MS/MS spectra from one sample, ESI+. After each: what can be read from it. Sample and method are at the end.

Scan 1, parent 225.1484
149.0960 999 C10H13O+ (C3H8O2 lost)
167.1064 276 C10H15O2+ (C3H6O lost)
93.0702 223 C7H9+
121.1012 201 C9H13+
105.0702 126 C8H9+
131.0854 109 C10H11+ (C3H10O3 lost)
165.0909 100 C10H13O2+ (C3H8O lost)
79.0548 99 C6H7+
91.0546 92 C7H7+
119.0856 85 C9H11+
83.0497 81 C5H7O+
107.0494 80 C7H7O+
137.0959 73 C9H13O+ (C4H8O2 lost)
107.0858 71 C8H11+
123.0805 71 C8H11O+
163.1114 59 C11H15O+ (C2H6O2 lost)
95.0858 55 C7H11+
109.0651 55 C7H9O+
81.0704 49 C6H9+
57.0707 47 C4H9+
69.0341 46 C4H5O+
67.0549 37
What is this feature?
C13H21O3+; most likely C13H20O3 as [M+H]+. No structure assigned. Estimated probability 0.87. Collision energy 27.5.

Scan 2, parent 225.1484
99.0443 999 C5H7O2+
97.0652 803 C6H9O+
107.0858 686 C8H11+
57.0707 667 C4H9+
71.0498 617 C4H7O+
81.0704 440 C6H9+
123.0805 434 C8H11O+
109.0651 390 C7H9O+
121.1013 379 C9H13+
183.1377 378 C11H19O2+ (C2H2O lost)
95.0859 351 C7H11+
123.1169 350 C9H15+
71.0862 348 C5H11+
105.0701 341 C8H9+
119.0189 303
165.1272 292 C11H17O+ (C2H4O2 lost)
93.0702 259 C7H9+
91.0547 255 C7H7+
225.1477 251 precursor
69.0705 250 C5H9+
79.0547 249 C6H7+
149.0960 228 C10H13O+ (C3H8O2 lost)
What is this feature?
C13H21O3+; most likely C13H20O3 as [M+H]+. No structure assigned. Estimated probability 0.80. Collision energy 27.5.

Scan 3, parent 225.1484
149.0959 999 C10H13O+ (C3H8O2 lost)
167.1064 271 C10H15O2+ (C3H6O lost)
93.0702 201 C7H9+
121.1011 198 C9H13+
105.0701 108 C8H9+
131.0854 94 C10H11+ (C3H10O3 lost)
119.0856 78 C9H11+
79.0547 75 C6H7+
91.0546 75 C7H7+
83.0496 67 C5H7O+
107.0493 67 C7H7O+
123.0804 58 C8H11O+
165.0909 56 C10H13O2+ (C3H8O lost)
57.0707 53 C4H9+
107.0858 49 C8H11+
137.0959 42 C9H13O+ (C4H8O2 lost)
69.0341 39
95.0859 39
81.0703 36
109.0649 30
111.0443 27
163.1112 27
What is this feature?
C13H21O3+; most likely C13H20O3 as [M+H]+. No structure assigned. Estimated probability 0.86. Collision energy 27.5.

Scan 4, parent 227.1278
227.1277 999 precursor
93.0703 819 C7H9+
163.1116 812 C11H15O+ (CH2O2 + H2O lost)
95.0859 752 C7H11+
135.1168 709 C10H15+ (C2H4O4 lost)
107.0859 670 C8H11+
145.1011 612 C11H13+ (CH6O4 lost)
81.0704 603 C6H9+
79.0548 592 C6H7+
67.0550 470 C5H7+
55.0551 443 C4H7+
83.0861 334 C6H11+
95.0496 289 C6H7O+
69.0706 278 C5H9+
117.0700 265 C9H9+
91.0546 226 C7H7+
121.1015 225 C9H13+
121.0652 193 C8H9O+
107.0494 168 C7H7O+
119.0855 166 C9H11+
105.0703 162 C8H9+
181.1220 138 C11H17O2+ (CH2O2 lost)
Which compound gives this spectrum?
C12H19O4+; most likely C12H18O4 as [M+H]+. No structure assigned. Estimated probability 0.89. Collision energy 27.5.

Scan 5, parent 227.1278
209.1171 999 C12H17O3+ (H2O lost)
67.0549 818 C5H7+
81.0704 784 C6H9+
55.0551 657 C4H7+
93.0703 639 C7H9+
111.0443 594 C6H7O2+
79.0547 540 C6H7+
95.0495 454 C6H7O+
227.1279 436 precursor
107.0858 433 C8H11+
95.0859 425 C7H11+
121.1013 405 C9H13+
91.0546 387 C7H7+
69.0706 344 C5H9+
97.0287 318 C5H5O2+
83.0861 272 C6H11+
105.0698 247 C8H9+
83.0497 246 C5H7O+
57.0343 238 C3H5O+
117.0699 217 C9H9+
135.1165 194 C10H15+ (C2H4O4 lost)
191.1063 187 C12H15O2+ (2 H2O lost)
Identity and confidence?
C12H19O4+; most likely C12H18O4 as [M+H]+. No structure assigned. Estimated probability 0.84. Collision energy 27.5.

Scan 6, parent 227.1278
227.1275 999 precursor
163.1116 803 C11H15O+ (CH2O2 + H2O lost)
95.0859 764 C7H11+
135.1167 730 C10H15+ (C2H4O4 lost)
93.0703 692 C7H9+
79.0548 532 C6H7+
107.0858 515 C8H11+
145.1011 450 C11H13+ (CH6O4 lost)
81.0704 405 C6H9+
67.0549 307 C5H7+
55.0551 271 C4H7+
107.0494 209 C7H7O+
117.0700 189 C9H9+
121.1011 184 C9H13+
91.0546 172 C7H7+
119.0856 166 C9H11+
69.0706 161 C5H9+
83.0861 161 C6H11+
95.0495 141 C6H7O+
181.1222 137 C11H17O2+ (CH2O2 lost)
55.0187 134 C3H3O+
121.0648 124 C8H9O+
What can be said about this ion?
C12H19O4+; most likely C12H18O4 as [M+H]+. No structure assigned. Estimated probability 0.91. Collision energy 27.5.

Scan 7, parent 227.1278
67.0549 999 C5H7+
79.0547 810 C6H7+
81.0704 780 C6H9+
209.1170 700 C12H17O3+ (H2O lost)
93.0702 694 C7H9+
111.0442 663 C6H7O2+
83.0497 616 C5H7O+
55.0551 515 C4H7+
91.0547 492 C7H7+
121.1010 489 C9H13+
227.1278 489 precursor
107.0859 458 C8H11+
163.1115 357 C11H15O+ (CH2O2 + H2O lost)
145.1012 334 C11H13+ (CH6O4 lost)
135.1167 324 C10H15+ (C2H4O4 lost)
69.0706 318 C5H9+
81.0340 318 C5H5O+
95.0495 308 C6H7O+
95.0857 304 C7H11+
109.1014 297 C8H13+
105.0701 296 C8H9+
97.0286 292 C5H5O2+
What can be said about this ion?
C12H19O4+; most likely C12H18O4 as [M+H]+. No structure assigned. Estimated probability 0.84. Collision energy 27.5.

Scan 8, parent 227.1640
95.0495 999 C6H7O+
133.1009 200 C10H13+ (C3H10O3 lost)
227.1640 182 precursor
153.0910 159 C9H13O2+ (C4H10O lost)
109.0651 156 C7H9O+
97.0652 144 C6H9O+
121.1011 125 C9H13+
99.0808 120 C6H11O+
71.0497 112 C4H7O+
105.0701 108 C8H9+
93.0703 104 C7H9+
209.1535 101 C13H21O2+ (H2O lost)
107.0857 100 C8H11+
81.0703 85 C6H9+
99.0443 82 C5H7O2+
119.0855 75 C9H11+
147.1168 75 C11H15+ (C2H8O3 lost)
69.0706 55 C5H9+
191.1427 55 C13H19O+ (2 H2O lost)
57.0342 54 C3H5O+
95.0859 54 C7H11+
171.1013 54 C9H15O3+ (C4H8 lost)
Annotation?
C13H23O3+; most likely C13H22O3 as [M+H]+. No structure assigned. Estimated probability 0.93. Collision energy 27.5.

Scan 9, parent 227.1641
71.0498 999 C4H7O+
81.0704 256 C6H9+
67.0549 180 C5H7+
93.0702 155 C7H9+
95.0859 139 C7H11+
79.0547 84 C6H7+
55.0551 74 C4H7+
107.0857 67 C8H11+
135.1166 63 C10H15+ (C3H8O3 lost)
91.0547 60 C7H7+
69.0705 42 C5H9+
149.1324 40 C11H17+ (C2H6O3 lost)
131.0853 38
159.1167 38
97.0650 37
105.0701 30
83.0860 19
100.1122 19
133.1011 18
177.1269 18
117.0700 17
57.0708 16
Best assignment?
The ion is C13H23O3+. Class: Fatty Acyls. Estimated probability 1.00. Collision energy 27.5.

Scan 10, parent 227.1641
95.0495 999 C6H7O+
153.0909 169 C9H13O2+ (C4H10O lost)
109.0651 157 C7H9O+
97.0651 154 C6H9O+
133.1011 124 C10H13+ (C3H10O3 lost)
227.1639 119 precursor
107.0857 118 C8H11+
121.1011 114 C9H13+
105.0702 111 C8H9+
93.0702 103 C7H9+
209.1535 96 C13H21O2+ (H2O lost)
81.0705 92 C6H9+
71.0498 77 C4H7O+
95.0859 63 C7H11+
99.0443 63 C5H7O2+
147.1167 61 C11H15+ (C2H8O3 lost)
119.0855 58 C9H11+
171.1016 55 C9H15O3+ (C4H8 lost)
91.0545 49 C7H7+
99.0808 48 C6H11O+
57.0343 46 C3H5O+
55.0550 45 C4H7+
Best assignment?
C13H23O3+; most likely C13H22O3 as [M+H]+. No structure assigned. Estimated probability 0.92. Collision energy 27.5.

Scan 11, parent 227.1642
71.0498 999 C4H7O+
81.0704 250 C6H9+
67.0550 217 C5H7+
95.0859 136 C7H11+
93.0704 121 C7H9+
79.0548 85 C6H7+
135.1167 84 C10H15+ (C3H8O3 lost)
159.1166 57 C12H15+ (CH8O3 lost)
107.0860 56 C8H11+
91.0545 54 C7H7+
149.1319 52 C11H17+ (C2H6O3 lost)
55.0552 51 C4H7+
133.1008 45 C10H13+ (C3H10O3 lost)
69.0707 37
117.0702 33
131.0854 31
105.0703 29
97.0651 27
177.1266 17
53.0031 15
209.1529 15
83.0862 14
What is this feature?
The ion is C13H23O3+. Class: Fatty Acyls. Estimated probability 1.00. Collision energy 27.5.

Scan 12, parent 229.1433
81.0704 999 C6H9+
95.0495 941 C6H7O+
91.0546 934 C7H7+
67.0549 834 C5H7+
79.0547 735 C6H7+
105.0701 588 C8H9+
55.0551 511 C4H7+
133.1012 440 C10H13+ (C2H8O4 lost)
93.0704 416 C7H9+
83.0496 407 C5H7O+
95.0858 398 C7H11+
107.0856 375 C8H11+
135.0804 298 C9H11O+ (C3H10O3 lost)
193.1218 291 C12H17O2+ (2 H2O lost)
147.1165 273 C11H15+ (CH6O4 lost)
129.0701 263 C10H9+
119.0857 262 C9H11+
151.1113 246 C10H15O+ (C2H6O3 lost)
69.0706 230 C5H9+
175.1113 229 C12H15O+ (3 H2O lost)
131.0858 222 C10H11+ (C2H10O4 lost)
109.0649 206 C7H9O+
Annotation?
C12H21O4+; most likely C12H20O4 as [M+H]+. No structure assigned. Estimated probability 0.95. Collision energy 27.5.

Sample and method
Organism listed for the study: Cycas revoluta
Instrument: Q Exactive
Dataset: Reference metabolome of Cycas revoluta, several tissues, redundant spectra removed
